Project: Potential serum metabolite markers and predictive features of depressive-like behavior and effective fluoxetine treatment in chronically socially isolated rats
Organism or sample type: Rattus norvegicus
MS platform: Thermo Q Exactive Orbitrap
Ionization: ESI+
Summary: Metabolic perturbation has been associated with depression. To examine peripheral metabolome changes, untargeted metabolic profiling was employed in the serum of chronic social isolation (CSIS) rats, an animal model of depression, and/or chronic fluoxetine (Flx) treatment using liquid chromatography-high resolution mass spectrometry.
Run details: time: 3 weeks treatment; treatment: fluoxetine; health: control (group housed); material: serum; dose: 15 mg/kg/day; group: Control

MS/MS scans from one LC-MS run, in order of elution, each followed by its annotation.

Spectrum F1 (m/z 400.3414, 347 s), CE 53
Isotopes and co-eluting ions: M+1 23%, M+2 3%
m/z 57.0340:92 (C3H5O+), 57.0704:37, 58.0656:23, 60.0813:130 (C3H10N+), 84.0811:54 (C5H10N+), 85.0287:999 (C4H5O2+), 91.9528:22, 144.1027:23, 400.3431:452 (precursor)
-> Composition C23H46NO4+; not identified further. Likely class: Fatty Acyls.

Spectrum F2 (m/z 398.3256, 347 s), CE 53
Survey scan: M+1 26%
m/z 55.0547:98 (C4H7+), 57.0340:57 (C3H5O+), 58.0656:37, 60.0813:122 (C3H10N+), 84.0811:66 (C5H10N+), 85.0286:999 (C4H5O2+), 91.9493:62, 130.1359:43, 165.0496:48, 308.2333:46, 398.3268:336 (precursor)
-> Composition C23H44NO4+; not identified further. Likely class: Fatty Acyls.

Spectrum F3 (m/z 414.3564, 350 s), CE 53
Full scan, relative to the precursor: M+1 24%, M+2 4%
m/z 57.0339:138 (C3H5O+), 58.0654:40 (C3H8N+), 60.0812:115 (C3H10N+), 75.8829:38, 84.0808:42 (C5H10N+), 85.0287:999 (C4H5O2+), 91.9514:57, 176.9125:45, 252.0829:41, 414.3582:460 (precursor)
-> Composition C24H48NO4+; not identified further. Likely class: Fatty Acyls.

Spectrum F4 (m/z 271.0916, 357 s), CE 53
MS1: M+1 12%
m/z 54.0343:37, 55.0183:86 (C3H3O+), 57.0340:132 (C3H5O+), 66.0343:35, 69.0338:67 (C4H5O+), 71.0130:100 (C3H3O2+), 78.0341:230 (C5H4N+), 91.9511:53, 94.0292:150 (C5H4NO+), 112.0393:33, 122.0242:95 (C6H4NO2+), 139.0507:539 (C6H7N2O2+), 140.0345:999 (C6H6NO3+), 271.0930:111 (precursor)
-> Likely formula C11H14N2O6 ([M+H]+, ion C11H15N2O6+).
Candidates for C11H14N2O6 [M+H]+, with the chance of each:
- 1 Beta-ribofuranosylpyridin-4-one 3-carboxamide, NC(=O)c1cn(C2OC(CO)C(O)C2O)ccc1=O (13%)
- NC(=O)c1cccn(C2OC(CO)C(O)C2O)c1=O (6%)
- something else (81%)

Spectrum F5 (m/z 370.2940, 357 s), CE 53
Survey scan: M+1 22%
m/z 55.0547:21, 57.0339:96 (C3H5O+), 57.0703:26, 58.0654:25, 60.0812:120 (C3H10N+), 84.0810:60 (C5H10N+), 85.0286:999 (C4H5O2+), 91.9494:43, 178.1112:21
-> Composition C21H40NO4+; not identified further. Likely class: Fatty Acyls.

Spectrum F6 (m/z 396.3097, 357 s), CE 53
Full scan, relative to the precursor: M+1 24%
m/z 53.0794:35, 55.0547:94 (C4H7+), 57.0339:122 (C3H5O+), 58.0657:46 (C3H8N+), 60.0812:161 (C3H10N+), 67.0546:102 (C5H7+), 75.0485:37, 79.0542:64 (C6H7+), 80.0487:36, 81.0698:56 (C6H9+), 85.0286:999 (C4H5O2+), 91.0544:66 (C7H7+), 153.0860:49, 396.3123:510 (precursor)
-> Composition C23H42NO4+; not identified further. Likely class: Fatty Acyls.

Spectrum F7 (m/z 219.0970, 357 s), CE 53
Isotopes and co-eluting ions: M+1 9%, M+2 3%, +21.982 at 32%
m/z 51.0591:35, 52.0830:42, 55.0548:51 (C4H7+), 56.0499:155 (C3H6N+), 62.0520:38, 79.0548:64 (C6H7+), 84.0446:999 (C4H6NO+), 91.0546:138 (C7H7+), 91.9491:57, 105.0700:71, 130.0503:362 (C5H8NO3+ loss of C3H7NO2), 184.0612:78 (C8H10NO4+ loss of H2O + NH3), 203.1438:141
-> Likely formula C8H14N2O5 ([M+H]+, ion C8H15N2O5+). Likely class: Carboxylic acids and derivatives.
Candidates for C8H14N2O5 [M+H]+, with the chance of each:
- Alanine glutamate, CC(N)C(=O)NC(CCC(=O)O)C(=O)O (30%)
- CC(NC(=O)CCC(N)C(=O)O)C(=O)O (13%)
- N-lactoylglutamine, CC(O)C(=O)NC(CCC(N)=O)C(=O)O (6%)
- something else (51%)

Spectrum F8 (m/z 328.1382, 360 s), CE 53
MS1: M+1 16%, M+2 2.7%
m/z 69.0338:111 (C4H5O+), 79.0544:416 (C6H7+), 85.0287:122 (C4H5O2+), 91.0545:619 (C7H7+), 95.0495:229 (C6H7O+), 103.0545:999 (C8H7+), 105.0702:684 (C8H9+), 115.0544:124 (C9H7+), 120.0811:960 (C8H10N+), 130.0653:136 (C9H8N+), 132.0812:133 (C9H10N+), 134.0966:155 (C9H12N+), 144.0810:183 (C10H10N+), 162.0919:212 (C10H12NO+), 166.0868:196 (C9H12NO2+), 208.0972:116 (C11H14NO3+), 310.1283:144, 328.1393:152 (precursor)
-> Likely formula C15H21NO7 ([M+H]+, ion C15H22NO7+).
Candidates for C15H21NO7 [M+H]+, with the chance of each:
- O=CC(NC(Cc1ccccc1)C(=O)O)C(O)C(O)C(O)CO (13%)
- O=C(O)C(Cc1ccccc1)NC1OC(CO)C(O)C(O)C1O (in silico) (5%)
- something else (82%)

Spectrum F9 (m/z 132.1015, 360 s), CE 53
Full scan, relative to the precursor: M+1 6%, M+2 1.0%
m/z 58.0656:84 (C3H8N+ loss of C3H6O2), 66.8880:76, 69.0704:102 (C5H9+ loss of CH5NO2), 86.0967:999 (C5H12N+ loss of CH2O2), 91.9522:124
-> Likely formula C6H13NO2 ([M+H]+, ion C6H14NO2+). Likely class: Carboxylic acids and derivatives.
Candidates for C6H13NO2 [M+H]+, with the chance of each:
- Isoleucine, CCC(C)C(N)C(=O)O (18%)
- something else (82%)

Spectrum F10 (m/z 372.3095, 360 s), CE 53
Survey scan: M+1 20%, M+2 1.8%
m/z 57.0339:86 (C3H5O+), 57.0703:42 (C4H9+), 60.0812:111 (C3H10N+), 85.0287:999 (C4H5O2+), 86.0319:185, 91.9516:34, 102.8512:38, 206.8904:32
-> [M+H]+ of CAR 14:0, C21H41NO4; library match, given at the level the spectrum supports. Compound class: acylcarnitine.

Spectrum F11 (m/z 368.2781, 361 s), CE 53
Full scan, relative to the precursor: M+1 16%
m/z 55.0547:139 (C4H7+), 57.0339:117 (C3H5O+), 57.0702:35, 58.0654:48 (C3H8N+), 60.0811:175 (C3H10N+), 67.0545:194 (C5H7+), 69.0702:59 (C5H9+), 79.0542:45 (C6H7+), 81.0700:84 (C6H9+), 84.0811:63 (C5H10N+), 85.0286:999 (C4H5O2+), 91.0544:50 (C7H7+), 187.0073:45, 368.2812:510 (precursor)
-> Composition C21H38NO4+; not identified further. Likely class: Fatty Acyls.

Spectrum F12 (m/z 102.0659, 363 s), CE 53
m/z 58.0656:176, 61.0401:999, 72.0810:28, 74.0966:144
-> Composition C3H8N3O+; not identified further.

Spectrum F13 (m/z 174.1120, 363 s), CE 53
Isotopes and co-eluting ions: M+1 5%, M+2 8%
m/z 58.0655:228 (C3H8N+), 59.0370:556, 70.9983:102, 72.0446:278 (C3H6NO+), 76.9223:88, 86.0967:189 (C5H12N+ loss of C3H4O3), 91.9521:122, 118.0503:181 (C4H8NO3+ loss of C4H8), 128.0710:99 (C6H10NO2+ loss of C2H6O), 128.1073:999 (C7H14NO+ loss of CH2O2), 144.0814:115, 174.1131:110 (precursor)
-> Composition C8H16NO3+; not identified further. Likely class: Carboxylic acids and derivatives.

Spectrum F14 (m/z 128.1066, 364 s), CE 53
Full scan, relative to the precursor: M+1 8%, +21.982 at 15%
m/z 58.0292:486 (C2H4NO+ loss of C5H10), 70.0288:724 (C3H4NO+ loss of C4H10), 72.0447:667 (C3H6NO+ loss of C4H8), 75.9389:288, 82.0651:338 (C5H8N+ loss of C2H6O), 91.9476:292, 91.9526:412, 128.1074:999 (precursor)
-> Composition C7H14NO+; not identified further.

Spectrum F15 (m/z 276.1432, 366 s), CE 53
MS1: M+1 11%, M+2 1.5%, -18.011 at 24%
m/z 55.0184:226 (C3H3O+), 56.0499:188 (C3H6N+), 58.0292:524 (C2H4NO+), 59.0370:268, 68.0499:243 (C4H6N+), 69.0337:316 (C4H5O+), 81.0338:240 (C5H5O+), 84.0446:204 (C4H6NO+), 86.0966:340 (C5H12N+), 87.0318:301, 88.0395:323 (C3H6NO2+), 96.0448:280 (C5H6NO+), 97.0289:309 (C5H5O2+), 112.0395:420 (C5H6NO2+), 212.1279:351 (C11H18NO3+ loss of CH2O2 + H2O), 230.1398:462 (C11H20NO4+ loss of CH2O2), 258.1342:885 (C12H20NO5+ loss of H2O), 276.1452:999 (precursor)
-> Composition C12H22NO6+; not identified further.
Candidates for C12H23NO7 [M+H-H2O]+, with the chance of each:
- CC(C)CC(NC(C=O)C(O)C(O)C(O)CO)C(=O)O (13%)
- something else (87%)

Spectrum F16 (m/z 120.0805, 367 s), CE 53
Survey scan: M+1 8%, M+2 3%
m/z 91.0550:239 (C7H7+ loss of CH3N), 95.0493:351, 103.0544:713 (C8H7+ loss of NH3), 120.0812:999 (precursor)
-> Composition C8H10N+; not identified further. May be an in-source fragment.

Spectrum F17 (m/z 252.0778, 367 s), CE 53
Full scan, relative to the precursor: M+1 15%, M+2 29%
m/z 68.9974:680 (C3HO2+), 91.9506:241, 112.8474:191, 115.0545:529 (C9H7+), 125.0155:584 (C7H6Cl+), 128.0622:501 (C10H8+•), 129.0700:669 (C10H9+), 130.0777:466 (C10H10+•), 139.0546:413 (C11H7+), 140.0628:176 (C11H8+•), 157.0654:548 (C11H9O+ loss of C2H6ClNO), 158.0725:246 (C11H10O+•), 168.0578:630 (C9H11ClN+ loss of C4H4O2), 185.0608:761 (C9H12ClNO+•), 186.0683:515 (C9H13ClNO+ loss of C4H2O), 193.0421:676 (C11H10ClO+ loss of C2H5NO), 221.0366:999 (C12H10ClO2+ loss of CH5N), 252.0782:559 (precursor)
-> Likely formula C13H14ClNO2 ([M+H]+, ion C13H15ClNO2+).

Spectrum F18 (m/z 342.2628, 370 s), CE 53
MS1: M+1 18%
m/z 54.9588:37, 55.0548:107 (C4H7+), 57.0340:90 (C3H5O+), 57.0703:91 (C4H9+), 60.0812:85 (C3H10N+), 63.9653:35, 69.0700:44 (C5H9+), 79.0544:44 (C6H7+), 85.0286:999 (C4H5O2+), 112.0671:44, 175.0215:46, 283.2640:160 (C18H35O2+ loss of CHNO2), 314.7610:48, 342.2655:371 (precursor)
-> Composition C19H36NO4+; not identified further. Likely class: Fatty Acyls.

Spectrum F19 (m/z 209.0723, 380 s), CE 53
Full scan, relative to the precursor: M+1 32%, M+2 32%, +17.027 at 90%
m/z 51.0234:39, 60.9612:42, 77.0391:61 (C6H5+), 89.0389:214 (C7H5+), 95.0493:259 (C6H7O+), 99.0001:84 (C5H4Cl+), 105.0452:70, 113.0158:54 (C6H6Cl+ loss of C6H8O), 115.0545:95 (C9H7+ loss of C3H7ClO), 125.0156:999 (C7H6Cl+ loss of C5H8O), 127.0127:193, 128.0626:75, 141.0107:193 (C7H6ClO+ loss of C5H8), 181.0618:45, 183.8818:41, 191.0622:107 (C12H12Cl+ loss of H2O), 209.0740:122 (precursor)
-> Composition C12H14ClO+; not identified further.
Candidates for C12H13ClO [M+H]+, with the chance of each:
- 6-(2-chlorophenyl)bicyclo[3.1.0]hexan-6-ol, OC1(c2ccccc2Cl)C2CCCC21 (5%)
- (2-chlorophenyl)-cyclopentylmethanone, O=C(c1ccccc1Cl)C1CCCC1 (4%)
- 1-(2-chlorophenyl)cyclopentane-1-carbaldehyde, O=CC1(c2ccccc2Cl)CCCC1 (4%)
- 2-(2-chlorophenyl)cyclohexan-1-one, O=C1CCCCC1c1ccccc1Cl (3%)
- something else (84%)

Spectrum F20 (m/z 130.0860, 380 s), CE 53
m/z 74.0968:999 (C4H12N+ loss of C2O2), 80.0766:519, 84.0811:855 (C5H10N+ loss of CH2O2), 85.0400:577, 88.0398:906 (C3H6NO2+ loss of C3H6), 102.9317:589, 120.0786:546
-> Composition C6H12NO2+; not identified further. Likely class: Carboxylic acids and derivatives.

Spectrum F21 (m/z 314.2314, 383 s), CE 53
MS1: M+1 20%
m/z 55.0547:56 (C4H7+), 57.0340:84 (C3H5O+), 60.0810:86 (C3H10N+), 69.0700:65 (C5H9+), 84.0810:33, 85.0286:999 (C4H5O2+), 234.1862:36, 260.1498:39, 279.8948:50, 314.2327:301 (precursor)
-> Composition C17H32NO4+; not identified further. Likely class: Fatty Acyls.

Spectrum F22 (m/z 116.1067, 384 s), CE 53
m/z 58.0656:675 (C3H8N+ loss of C3H6O), 59.0733:165, 60.0449:40 (C2H6NO+ loss of C4H8), 64.0392:32, 67.0892:39, 70.0654:999 (C4H8N+ loss of C2H6O), 71.0130:331, 88.0396:184, 116.1074:605 (precursor)
-> Composition C6H14NO+; not identified further.

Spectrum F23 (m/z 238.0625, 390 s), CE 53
m/z 67.0545:35, 89.0388:95 (C7H5+), 90.0465:26, 98.9999:50 (C5H4Cl+), 115.0545:95 (C9H7+), 116.0623:84, 125.0157:999 (C7H6Cl+), 128.0624:122 (C10H8+•), 129.0702:83 (C10H9+), 149.0158:30, 152.0265:34, 153.0703:38, 163.0315:61 (C10H8Cl+ loss of C2H5NO2), 165.0102:27, 179.0626:71 (C11H12Cl+ loss of CHNO2), 193.0421:37, 207.0576:60, 220.0891:76
-> Composition C12H13ClNO2+; not identified further. Likely class: Benzene and substituted derivatives.

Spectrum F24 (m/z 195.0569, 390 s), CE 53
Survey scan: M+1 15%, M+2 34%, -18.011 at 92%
m/z 71.9404:358, 77.9820:187, 86.0734:209, 91.9489:458, 91.9538:351, 115.0549:535 (C9H7+ loss of C2H5ClO), 116.0625:357 (C9H8+•), 125.0159:891 (C7H6Cl+ loss of C4H6O), 138.9951:999 (C7H4ClO+ loss of C4H8), 139.0056:358, 141.0105:489 (C7H6ClO+ loss of C4H6), 151.0310:389 (C9H8Cl+ loss of C2H4O)
-> Composition C11H12ClO+; not identified further.

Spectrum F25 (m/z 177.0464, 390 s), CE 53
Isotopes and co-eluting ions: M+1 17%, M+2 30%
m/z 79.1040:47, 91.9477:56, 91.9863:52, 115.0547:266 (C9H7+ loss of C2H3Cl), 125.0158:185 (C7H6Cl+ loss of C4H4), 127.0271:58, 141.0704:999 (C11H9+ loss of HCl), 142.0781:668 (C11H10+•), 149.0147:49, 154.0515:50, 162.0231:109 (C10H7Cl+•), 167.2063:57, 177.0471:294 (precursor)
-> Composition C11H10Cl+; not identified further. May be an in-source fragment.

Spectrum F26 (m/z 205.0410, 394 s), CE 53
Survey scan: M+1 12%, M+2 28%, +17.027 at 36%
m/z 65.0390:34, 72.9371:40, 84.9863:35, 89.0391:36, 113.9643:51, 115.0545:350 (C9H7+ loss of C3H3ClO), 125.0159:96 (C7H6Cl+ loss of C5H4O), 141.0702:999 (C11H9+ loss of CHClO), 142.0784:456 (C11H10+•), 149.0160:80 (C9H6Cl+ loss of C3H4O), 152.0624:103 (C12H8+•), 162.0237:83, 165.0112:72 (C9H6ClO+ loss of C3H4), 168.0574:51, 169.0649:172 (C12H9O+ loss of HCl), 170.0737:116 (C12H10O+•), 177.0473:119 (C11H10Cl+ loss of CO), 205.0418:311 (precursor)
-> Composition C12H10ClO+; not identified further.
Candidates, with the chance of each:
- Clc1ccccc1C=Cc1ccco1 as [M+H]+ (in silico) (13%)
- 1-(7-chloro-1-benzofuran-2-yl)but-3-en-1-ol, C=CCC(O)c1cc2cccc(Cl)c2o1 as [M+H-H2O]+ (9%)
- 2-[(E)-2-(4-chlorophenyl)ethenyl]furan, Clc1ccc(C=Cc2ccco2)cc1 as [M+H]+ (8%)
- (7-chloro-1-benzofuran-2-yl)-cyclopropylmethanol, OC(c1cc2cccc(Cl)c2o1)C1CC1 as [M+H-H2O]+ (7%)
- something else (63%)

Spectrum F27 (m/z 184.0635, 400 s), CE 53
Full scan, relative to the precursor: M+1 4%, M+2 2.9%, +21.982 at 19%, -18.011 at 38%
m/z 58.0656:134 (C3H8N+), 59.0735:40, 60.0812:479 (C3H10N+), 65.0391:34, 71.0732:32, 86.0969:56 (C5H12N+ loss of H2O4S), 104.1073:999 (C5H14NO+ loss of SO3), 184.0642:390 (precursor)
-> Composition C5H14NO4S+; not identified further. Likely class: Organic sulfuric acids and derivatives.

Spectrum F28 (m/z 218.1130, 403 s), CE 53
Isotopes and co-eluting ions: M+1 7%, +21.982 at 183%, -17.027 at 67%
m/z 70.0654:999 (C4H8N+), 91.9526:57, 94.9000:45, 101.1139:31, 113.0712:151 (C5H9N2O+), 114.0551:171 (C5H8NO2+), 115.0868:77 (C5H11N2O+), 159.0770:130 (C6H11N2O3+ (*C(CCCNC(=N)O)C(=O)O)), 201.0881:71 (C8H13N2O4+ loss of NH3)
-> Acetylcitrulline, C8H15N3O4, [M+H]+, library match (level 2). SMILES CC(O)=NC(CCCNC(=N)O)C(=O)O. (Organic acids and derivatives / Carboxylic acids and derivatives)

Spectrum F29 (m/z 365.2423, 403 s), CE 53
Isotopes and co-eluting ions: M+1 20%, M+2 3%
m/z 55.0547:89 (C4H7+), 67.0546:76 (C5H7+), 79.0543:186 (C6H7+), 81.0701:80 (C6H9+), 84.0447:421 (C4H6NO+), 91.0545:241 (C7H7+), 93.0704:100 (C7H9+), 105.0702:277 (C8H9+), 107.0859:63 (C8H11+), 117.0706:77 (C9H9+), 119.0859:153 (C9H11+), 121.1017:112 (C9H13+), 130.0502:160 (C5H8NO3+), 133.1014:116 (C10H13+), 145.1020:86 (C11H13+), 147.0771:163 (C5H11N2O3+), 203.1434:211 (C14H19O+), 219.1750:999 (C15H23O+)
-> Likely formula C20H32N2O4 ([M+H]+, ion C20H33N2O4+). Likely class: Carboxylic acids and derivatives.
Candidates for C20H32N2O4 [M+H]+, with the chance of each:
- CC(C)(C)c1cc(CNC(CCC(N)=O)C(=O)O)cc(C(C)(C)C)c1O (in silico) (9%)
- CC(C)(C)c1cc(CNC(=O)CCC(N)C(=O)O)cc(C(C)(C)C)c1O (in silico) (5%)
- something else (86%)
